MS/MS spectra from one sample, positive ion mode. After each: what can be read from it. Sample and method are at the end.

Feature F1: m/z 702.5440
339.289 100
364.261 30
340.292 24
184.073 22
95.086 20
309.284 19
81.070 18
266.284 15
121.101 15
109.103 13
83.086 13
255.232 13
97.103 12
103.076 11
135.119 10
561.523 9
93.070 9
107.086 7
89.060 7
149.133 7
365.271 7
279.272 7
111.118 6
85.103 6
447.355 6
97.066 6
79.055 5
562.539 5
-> Composition C39H77NO7P+; not identified further. Class: Glycerophospholipids. (p = 1.00). RT 10.9 min.
Peak formulas, by exact mass: 79.055 = C6H7+; 81.070 = C6H9+; 83.086 = C6H11+; 85.103 = C6H13+; 93.070 = C7H9+; 95.086 = C7H11+; 97.066 = C6H9O+; 97.103 = C7H13+; 103.076 = C5H11O2+; 107.086 = C8H11+; 109.103 = C8H13+; 111.118 = C8H15+; 121.101 = C9H13+; 135.119 = C10H15+; 149.133 = C11H17+; 184.073 = C5H15NO4P+; 255.232 = C16H31O2+; 266.284 = C18H36N+; 339.289 = C21H39O3+; 365.271 = C22H37O4+; 561.523 = C37H69O3+; 562.539 = C33H73NO3P+

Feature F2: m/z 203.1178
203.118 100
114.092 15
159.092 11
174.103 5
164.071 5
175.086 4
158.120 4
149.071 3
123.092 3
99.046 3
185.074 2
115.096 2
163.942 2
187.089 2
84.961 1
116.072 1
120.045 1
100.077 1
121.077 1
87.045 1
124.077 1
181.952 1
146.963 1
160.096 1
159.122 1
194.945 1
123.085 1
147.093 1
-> Composition C12H15N2O+; not identified further. (p = 0.98). RT 1.1 min.
Peak formulas, by exact mass: 100.077 = C5H10NO+; 114.092 = C6H12NO+ (loss of C6H3N); 120.045 = C7H6NO+ (loss of C5H9N); 121.077 = C7H9N2+ (loss of C5H6O); 123.092 = C7H11N2+ (loss of C5H4O); 124.077 = C7H10NO+ (loss of C5H5N); 149.071 = C8H9N2O+ (loss of C4H6); 159.092 = C10H11N2+ (loss of C2H4O); 175.086 = C10H11N2O+ (loss of C2H4); 187.089 = C11H11N2O+ (loss of CH4); 203.118 = precursor

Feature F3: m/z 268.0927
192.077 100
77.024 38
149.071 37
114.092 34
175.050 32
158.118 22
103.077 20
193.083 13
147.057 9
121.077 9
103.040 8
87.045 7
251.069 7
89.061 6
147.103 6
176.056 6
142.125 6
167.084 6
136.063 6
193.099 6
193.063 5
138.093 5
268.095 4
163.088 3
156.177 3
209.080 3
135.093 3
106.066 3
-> Likely formula C11H13N3O5 ([M+H]+, ion C11H14N3O5+). Class: Benzene and substituted derivatives. (p = 0.97). RT 1.9 min.
Peak formulas, by exact mass: 77.024 = C2H5O3+; 87.045 = C4H7O2+; 89.061 = C4H9O2+; 103.040 = C4H7O3+; 103.077 = C5H11O2+; 121.077 = C7H9N2+; 138.093 = C8H12NO+; 147.057 = C8H7N2O+; 149.071 = C8H9N2O+; 167.084 = C8H11N2O2+; 175.050 = C9H7N2O2+ (loss of C2H7NO3); 192.077 = C9H10N3O2+ (loss of C2H4O3); 193.063 = C9H9N2O3+ (loss of C2H5NO2); 193.099 = C10H13N2O2+ (loss of CHNO3); 251.069 = C11H11N2O5+ (loss of NH3); 268.095 = precursor

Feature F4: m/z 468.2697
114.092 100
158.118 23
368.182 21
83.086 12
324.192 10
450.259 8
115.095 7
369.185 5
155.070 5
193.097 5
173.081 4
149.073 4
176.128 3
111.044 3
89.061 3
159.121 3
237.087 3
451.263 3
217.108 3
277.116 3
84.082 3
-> Likely formula C23H37N3O7 ([M+H]+, ion C23H38N3O7+). Class: Benzene and substituted derivatives. (p = 0.93). RT 3.1 min.
Peak formulas, by exact mass: 83.086 = C6H11+; 114.092 = C6H12NO+; 158.118 = C8H16NO2+; 193.097 = C10H13N2O2+; 324.192 = C16H26N3O4+; 368.182 = C17H26N3O6+; 450.259 = C23H36N3O6+ (loss of H2O)

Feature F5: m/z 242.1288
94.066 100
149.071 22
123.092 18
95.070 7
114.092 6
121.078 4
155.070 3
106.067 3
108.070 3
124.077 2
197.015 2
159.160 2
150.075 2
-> Likely formula C14H15N3O ([M+H]+, ion C14H16N3O+). Class: Benzene and substituted derivatives. (p = 1.00). RT 2.7 min.
Possible structures for C14H15N3O [M+H]+ (probability): 1-(3-amino-4-methylphenyl)-3-phenylurea, Cc1ccc(NC(=O)Nc2ccccc2)cc1N (0.08); 1-(3-amino-2-methylphenyl)-3-phenylurea, Cc1c(N)cccc1NC(=O)Nc1ccccc1 (0.04); 1-(5-amino-2-methylphenyl)-3-phenylurea, Cc1ccc(N)cc1NC(=O)Nc1ccccc1 (0.03); other (0.85)
Peak formulas, by exact mass: 94.066 = C6H8N+; 114.092 = C6H12NO+; 123.092 = C7H11N2+; 149.071 = C8H9N2O+ (loss of C6H7N)

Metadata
Organism or sample type: Homo sapiens
Acquired on: Q Exactive
Study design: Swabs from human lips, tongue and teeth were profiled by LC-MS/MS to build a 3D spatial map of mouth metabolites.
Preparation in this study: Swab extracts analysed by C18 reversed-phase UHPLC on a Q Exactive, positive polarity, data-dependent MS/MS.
Material: mouth swab
Method: C18 RP-UHPLC, Q Exactive, positive mode
Dataset: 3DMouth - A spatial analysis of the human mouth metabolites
